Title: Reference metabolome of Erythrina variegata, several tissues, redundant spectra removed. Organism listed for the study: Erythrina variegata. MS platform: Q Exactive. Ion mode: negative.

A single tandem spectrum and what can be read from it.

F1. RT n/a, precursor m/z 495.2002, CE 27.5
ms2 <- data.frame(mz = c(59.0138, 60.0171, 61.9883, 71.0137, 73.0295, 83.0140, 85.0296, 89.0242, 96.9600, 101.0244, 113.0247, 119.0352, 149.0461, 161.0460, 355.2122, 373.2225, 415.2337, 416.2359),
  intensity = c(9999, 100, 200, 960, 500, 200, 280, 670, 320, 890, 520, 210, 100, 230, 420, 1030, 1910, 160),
  ann = c("C2H3O2-", NA, NA, "C3H3O2-", "C3H5O2-", NA, NA, "C3H5O3-", NA, "C4H5O3-", "C5H5O3-", NA, NA, NA, "C19H31O6-", "C19H33O7-", "C21H35O8-", NA))

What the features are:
F1 (495.2002): Best formula C21H37O11P as [M-H]-; not identified further.
